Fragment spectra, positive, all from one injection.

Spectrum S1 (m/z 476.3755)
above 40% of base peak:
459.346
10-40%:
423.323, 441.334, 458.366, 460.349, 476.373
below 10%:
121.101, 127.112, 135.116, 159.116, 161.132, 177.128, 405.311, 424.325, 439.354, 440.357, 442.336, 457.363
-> No confident match or formula. RT = 366 s

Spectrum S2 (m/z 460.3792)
above 40% of base peak:
425.340 [C29H45O2+ loss of H2O + NH3], 443.351 [C29H47O3+ loss of NH3]
10-40%:
177.163, 189.164 [C14H21+], 407.330 [C29H43O+ loss of 2 H2O + NH3], 426.345, 444.355
below 10%:
109.102 [C8H13+], 121.102, 149.131, 191.179 [C14H23+], 201.162, 203.180 [C15H23+], 209.153 [C13H21O2+], 247.167, 395.328, 442.338, 443.268
-> C29H50NO3+; most likely C29H46O3 as [M+NH4]+. No structure assigned. (p = 0.95). RT = 375 s

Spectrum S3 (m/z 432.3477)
above 40% of base peak:
397.310 [C27H41O2+ loss of H2O + NH3], 415.319 [C27H43O3+ loss of NH3]
10-40%:
379.300 [C27H39O+ loss of 2 H2O + NH3], 398.313
below 10%:
119.086, 149.134, 159.113, 175.147, 191.141, 205.156, 245.227, 263.239 [C18H31O+ loss of C9H15NO2], 380.301, 395.290, 396.296, 413.304, 414.312, 416.323
-> Composition C27H46NO3+; not identified further. This ion alone may not settle the call. (p = 0.92). RT = 380 s

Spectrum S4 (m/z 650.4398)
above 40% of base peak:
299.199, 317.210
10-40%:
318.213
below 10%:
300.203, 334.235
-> No confident match or formula. RT = 381 s

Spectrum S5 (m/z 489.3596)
above 40% of base peak:
453.336 [C30H45O3+ loss of 2 H2O], 471.347 [C30H47O4+ loss of H2O]
10-40%:
119.085 [C9H11+], 319.226 [C20H31O3+ loss of C10H18O2], 435.325 [C30H43O2+ loss of 3 H2O], 454.339, 455.350, 472.349, 473.362
below 10%:
109.101 [C8H13+], 135.117, 177.163, 179.106, 207.138 [C13H19O2+], 221.154 [C14H21O2+], 273.221 [C19H29O+], 291.230, 470.334
-> Composition C30H49O5+; not identified further. (p = 0.99). RT = 416 s

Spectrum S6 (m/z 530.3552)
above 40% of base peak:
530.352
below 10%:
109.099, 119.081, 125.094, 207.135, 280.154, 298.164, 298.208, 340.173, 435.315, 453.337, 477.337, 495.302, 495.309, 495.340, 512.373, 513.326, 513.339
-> No confident match or formula. RT = 420 s

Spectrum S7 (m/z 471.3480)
above 40% of base peak:
453.335 [C30H45O3+ loss of H2O], 471.346 [C30H47O4+ (precursor)]
10-40%:
435.326 [C30H43O2+ loss of 2 H2O], 437.340, 454.337
below 10%:
107.086 [C8H11+], 109.101 [C8H13+], 133.102, 147.117, 159.117, 161.133, 165.126, 173.132, 189.129 [C13H17O+], 207.139 [C13H19O2+], 435.356, 455.310, 455.347
-> Composition C30H47O4+; not identified further. (p = 1.00). RT = 426 s

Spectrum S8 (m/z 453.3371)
above 40% of base peak:
453.335 [C30H45O3+ (precursor)]
10-40%:
417.318 [C30H41O+ loss of 2 H2O], 435.325 [C30H43O2+ loss of H2O]
below 10%:
109.101 [C8H13+], 119.085 [C9H11+], 121.099, 133.101, 147.117, 149.132, 159.119, 161.131, 173.131, 175.145, 197.133 [C15H17+], 205.159 [C14H21O+], 213.162, 395.290, 436.325
-> Composition C30H45O3+; not identified further. (p = 0.99). RT = 430 s

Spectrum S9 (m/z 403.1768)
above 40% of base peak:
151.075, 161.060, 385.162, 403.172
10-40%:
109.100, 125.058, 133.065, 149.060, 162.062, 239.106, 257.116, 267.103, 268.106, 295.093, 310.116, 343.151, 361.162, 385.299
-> Unassigned. RT = 438 s

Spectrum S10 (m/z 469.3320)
above 40% of base peak:
469.330 [C30H45O4+ (precursor)]
10-40%:
451.319 [C30H43O3+ loss of H2O]
below 10%:
95.085 [C7H11+], 109.100, 123.115, 133.102, 135.117, 159.116, 161.131, 163.147, 173.131, 175.147, 177.126, 423.327 [C29H43O2+ loss of CH2O2], 433.310 [C30H41O2+ loss of 2 H2O], 435.324, 452.324, 453.332
-> Composition C30H45O4+; not identified further. (p = 0.98). RT = 441 s

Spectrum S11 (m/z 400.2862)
above 40% of base peak:
383.258 [C25H35O3+ loss of NH3]
10-40%:
137.132 [C10H17+], 365.245, 384.260, 400.284 [C25H38NO3+ (precursor)]
below 10%:
95.086, 163.150, 201.127, 245.119 [C15H17O3+ loss of C10H21N], 259.133 [C16H19O3+ loss of C9H19N], 287.164 [C18H23O3+ loss of C7H15N], 319.240, 321.259, 337.252 [C24H33O+ loss of CH5NO2], 347.235, 366.247, 381.310
-> C25H38NO3+; most likely C25H34O3 as [M+NH4]+. No structure assigned. (p = 0.94). RT = 445 s.
Chance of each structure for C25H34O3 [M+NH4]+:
CC1=C(CCC2(C)C3CCC(C=O)=CC3C2C2=CC(=O)OC2)C(C)(C)CCC1 (0.07)
CC(=CCCC1=CCC(c2ccoc2)OC1=O)CCC1=C(C)CCCC1(C)C (0.06)
something else (0.87)

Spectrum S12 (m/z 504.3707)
above 40% of base peak:
347.221 [C21H31O4+ loss of C9H19NO], 469.331 [C30H45O4+ loss of H2O + NH3], 487.342 [C30H47O5+ loss of NH3]
10-40%:
109.101 [C8H13+], 123.117, 133.101, 135.117, 149.132, 159.116, 175.148, 187.148 [C14H19+], 313.215, 348.224, 365.231 [C21H33O5+ loss of C9H17N], 451.319 [C30H43O3+ loss of 2 H2O + NH3], 470.334, 488.346
below 10%:
173.132 [C13H17+]
-> C30H50NO5+; most likely C30H46O5 as [M+NH4]+. No structure assigned. (p = 0.97). RT = 453 s

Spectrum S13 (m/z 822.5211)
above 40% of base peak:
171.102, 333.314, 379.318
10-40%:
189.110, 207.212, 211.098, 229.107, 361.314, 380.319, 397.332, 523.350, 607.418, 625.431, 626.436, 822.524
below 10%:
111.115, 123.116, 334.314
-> Unknown. RT = 478 s

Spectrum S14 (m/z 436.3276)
above 40% of base peak:
401.289 [C22H41O6+ loss of H2O + NH3]
10-40%:
109.101 [C8H13+], 127.039 [C6H7O3+], 145.050 [C6H9O4+], 239.235, 383.278 [C22H39O5+ loss of 2 H2O + NH3], 402.291, 419.334, 436.327 [C22H46NO7+ (precursor)]
below 10%:
85.027, 95.086 [C7H11+], 97.029 [C5H5O2+], 121.101, 187.148 [C14H19+], 327.232, 333.256, 384.289, 417.309
-> C22H46NO7+; most likely C22H42O7 as [M+NH4]+. No structure assigned. (p = 0.94). RT = 481 s.
Chance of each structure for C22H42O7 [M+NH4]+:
CCCCCCCCCCCCCCCC(=O)OCC1OC(O)C(O)C(O)C1O (0.14)
something else (0.86)

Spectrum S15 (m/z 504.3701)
above 40% of base peak:
469.330 [C30H45O4+ loss of H2O + NH3], 487.341 [C30H47O5+ loss of NH3]
10-40%:
95.086 [C7H11+], 109.101 [C8H13+], 119.086 [C9H11+], 133.101, 135.080 [C9H11O+], 147.119, 151.111 [C10H15O+], 153.091 [C9H13O2+], 317.247 [C21H33O2+ loss of C9H17NO3], 335.257, 435.326, 451.319, 453.336, 470.334, 488.342, 504.367 [C30H50NO5+ (precursor)]
-> Composition C30H50NO5+; not identified further. (p = 1.00). RT = 486 s

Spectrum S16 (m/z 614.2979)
above 40% of base peak:
105.033 [C7H5O+], 267.173, 295.168 [C20H23O2+], 313.179, 475.232 [C26H35O8+ loss of C7H9NO2], 537.247 [C31H37O8+ loss of C2H7NO2]
10-40%:
161.096 [C11H13O+], 201.126, 225.128 [C16H17O+], 229.124 [C15H17O2+], 229.160 [C16H21O+], 239.143 [C17H19O+], 249.162, 285.183, 331.186, 355.192 [C22H27O4+], 373.201 [C22H29O5+], 538.250
-> C33H44NO10+; most likely C33H40O10 as [M+NH4]+. No structure assigned. (p = 0.91). RT = 486 s

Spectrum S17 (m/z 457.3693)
above 40% of base peak:
439.358 [C30H47O2+ loss of H2O]
10-40%:
189.163 [C14H21+], 421.346 [C30H45O+ loss of 2 H2O], 440.360, 457.366 [C30H49O3+ (precursor)]
below 10%:
109.101 [C8H13+], 119.085, 135.118, 147.117, 161.131, 175.148, 179.142, 187.148 [C14H19+], 201.164 [C15H21+], 203.179, 207.173, 217.194, 422.349
-> C30H49O3+; most likely C30H48O3 as [M+H]+. No structure assigned. (p = 0.90). RT = 488 s

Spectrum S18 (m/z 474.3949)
above 40% of base peak:
439.358 [C30H47O2+ loss of H2O + NH3]
10-40%:
421.346 [C30H45O+ loss of 2 H2O + NH3], 440.360, 457.366
below 10%:
109.101 [C8H13+], 121.101, 175.147, 177.163, 189.163, 205.159, 217.195, 285.221, 397.310, 403.333, 422.350, 455.352, 456.356, 458.371
-> C30H52NO3+; most likely C30H48O3 as [M+NH4]+. No structure assigned. (p = 0.98). RT = 490 s

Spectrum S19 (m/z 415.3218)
above 40% of base peak:
415.320 [C27H43O3+ (precursor)]
10-40%:
397.311 [C27H41O2+ loss of H2O]
below 10%:
95.086 [C7H11+], 119.086 [C9H11+], 133.101, 147.116, 161.131, 173.130, 175.148, 187.148 [C14H19+], 191.143, 193.160 [C13H21O+], 221.155, 247.205, 255.211 [C19H27+ loss of C8H16O3], 273.221 [C19H29O+ loss of C8H14O2], 379.301 [C27H39O+ loss of 2 H2O], 398.312
-> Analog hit: a known compound | CC(CCC(=O)O)C1CCC2C3CC(=O)C4CC(O)CCC4(C)C3CCC12C | [M+H-H2O]+ | delta +42.0470 | +C3H6. That gives C27H43O3+. The link is tentative. RT = 491 s

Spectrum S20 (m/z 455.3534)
above 40% of base peak:
455.352 [C30H47O3+ (precursor)]
10-40%:
437.341 [C30H45O2+ loss of H2O], 439.357
below 10%:
109.101 [C8H13+], 121.101, 147.118, 159.115, 161.133, 173.133 [C13H17+], 175.148, 187.146, 199.147, 201.163, 397.309 [C27H41O2+ loss of C3H6O], 413.304 [C27H41O3+ loss of C3H6], 419.330 [C30H43O+ loss of 2 H2O], 421.344, 438.342
-> Composition C30H47O3+; not identified further. (p = 1.00). RT = 494 s

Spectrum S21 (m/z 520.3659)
above 40% of base peak:
167.106 [C10H15O2+], 319.227 [C20H31O3+], 485.325 [C30H45O5+ loss of H2O + NH3], 503.346
10-40%:
123.080 [C8H11O+], 135.117, 149.097 [C10H13O+], 161.131, 175.148, 193.123 [C12H17O2+], 207.137 [C13H19O2+], 273.218, 289.214, 291.232 [C19H31O2+], 345.243 [C22H33O3+ loss of C8H17NO3], 467.313, 469.327, 520.360 [C30H50NO6+ (precursor)]
-> C30H50NO6+; most likely C30H46O6 as [M+NH4]+. No structure assigned. (p = 0.93). RT = 498 s

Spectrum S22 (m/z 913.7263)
above 40% of base peak:
421.345 [C30H45O+], 439.358 [C30H47O2+]
10-40%:
422.349, 440.361
below 10%:
109.101, 121.100, 135.118, 179.142, 187.148, 201.163, 203.178, 215.181 [C16H23+], 231.178, 403.339 [C30H43+], 409.346 [C29H45O+], 443.358, 456.357, 457.369 [C30H49O3+]
-> Composition C60H97O6+; not identified further. (p = 0.99). RT = 499 s

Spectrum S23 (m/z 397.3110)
above 40% of base peak:
397.310 [C27H41O2+ (precursor)]
10-40%:
379.299 [C27H39O+ loss of H2O]
below 10%:
119.084, 121.099, 135.119, 145.102 [C11H13+], 147.117, 149.133, 173.129, 175.148, 187.148 [C14H19+], 189.161, 203.142, 205.157, 219.173, 311.237 [C22H31O+ loss of C5H10O], 361.289 [C27H37+ loss of 2 H2O], 380.301
-> Composition C27H41O2+; not identified further. (p = 1.00). RT = 501 s

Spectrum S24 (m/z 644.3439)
above 40% of base peak:
265.194 [C20H25+], 283.205 [C20H27O+], 325.216 [C22H29O2+]
10-40%:
105.033 [C7H5O+], 209.132 [C16H17+], 326.217
below 10%:
121.102, 157.101, 171.116, 195.116, 197.132, 223.148 [C17H19+], 225.162, 255.209, 266.198, 284.208, 343.226, 387.232 [C27H31O2+]
-> C35H50NO10+; most likely C35H46O10 as [M+NH4]+. No structure assigned. (p = 0.92). RT = 505 s

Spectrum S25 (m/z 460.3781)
above 40% of base peak:
425.341 [C29H45O2+ loss of H2O + NH3], 443.351 [C29H47O3+ loss of NH3]
10-40%:
407.330 [C29H43O+ loss of 2 H2O + NH3], 426.343, 441.363 [C29H47NO2+•], 444.351 [C28H46NO3+ loss of CH4], 460.377 [C29H50NO3+ (precursor)]
below 10%:
95.086 [C7H11+], 191.142, 199.146, 219.177, 221.187, 247.203, 287.202 [C19H27O2+ loss of C10H23NO], 365.310, 383.291, 442.343, 442.374
-> C29H50NO3+; most likely C29H46O3 as [M+NH4]+. No structure assigned. (p = 0.94). RT = 508 s

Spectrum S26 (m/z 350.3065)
above 40% of base peak:
175.148, 333.279 [C22H37O2+ loss of NH3]
10-40%:
89.060, 99.080 [C6H11O+], 121.101, 133.100, 135.116, 151.096, 163.146, 226.180 [C13H24NO2+ loss of C9H16], 235.204, 252.229, 315.267, 334.284, 350.303 [C22H40NO2+ (precursor)]
below 10%:
81.070 [C6H9+], 149.132, 332.292
-> Composition C22H40NO2+; not identified further. (p = 0.99). RT = 511 s.
Chance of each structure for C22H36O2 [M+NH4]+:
Ganaxolone, CC(=O)C1CCC2C3CCC4CC(C)(O)CCC4(C)C3CCC12C (0.13)
something else (0.87)

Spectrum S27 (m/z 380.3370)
above 40% of base peak:
195.122, 363.310 [C20H43O5+ loss of NH3]
10-40%:
89.060, 133.085, 364.312
below 10%:
85.101 [C6H13+], 107.073, 151.096, 169.196 [C12H25+], 175.148, 177.111, 196.125, 213.219, 257.246, 319.286
-> 3,6,9,12-Tetraoxatetracosan-1-ol, CCCCCCCCCCCCOCCOCCOCCOCCO or a close isomer (C20H42O5, [M+NH4]+). (p = 0.94). RT = 515 s.
Chance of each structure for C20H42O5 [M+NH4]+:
3,6,9,12-Tetraoxatetracosan-1-ol, CCCCCCCCCCCCOCCOCCOCCOCCO (0.42)
something else (0.58)

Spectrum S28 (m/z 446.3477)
above 40% of base peak:
335.293
10-40%:
95.086 [C7H11+], 109.101 [C8H13+], 317.283, 336.297
below 10%:
81.070 [C6H9+], 123.118, 137.132 [C10H17+], 175.151, 203.177, 221.188, 239.201 [C15H27O2+], 333.277, 351.295, 385.277, 395.306, 411.291, 429.299
-> Composition C22H49NNaO6+; not identified further. This ion alone may not settle the call. (p = 0.95). RT = 516 s

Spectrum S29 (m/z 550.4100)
above 40% of base peak:
337.238 [C20H33O4+], 455.351 [C30H47O3+ loss of C2H9NO3]
10-40%:
121.101, 147.116, 165.127, 338.239, 456.356, 473.362 [C30H49O4+ loss of C2H7NO2], 515.371
below 10%:
105.072, 109.100, 123.117, 135.117, 137.134, 149.133, 175.148, 189.165 [C14H21+], 421.347 [C30H45O+ loss of C2H11NO5]
-> C32H56NO6+; most likely C32H52O6 as [M+NH4]+. No structure assigned. (p = 0.92). RT = 521 s

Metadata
Source given for the study: eudicotyledons
Mass spectrometer: Maxis II q-TOF
Preparation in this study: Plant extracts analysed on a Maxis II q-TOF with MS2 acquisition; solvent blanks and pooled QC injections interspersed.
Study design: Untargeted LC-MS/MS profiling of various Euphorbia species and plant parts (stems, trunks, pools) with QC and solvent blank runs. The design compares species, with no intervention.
Dataset: Various plant parts
Repository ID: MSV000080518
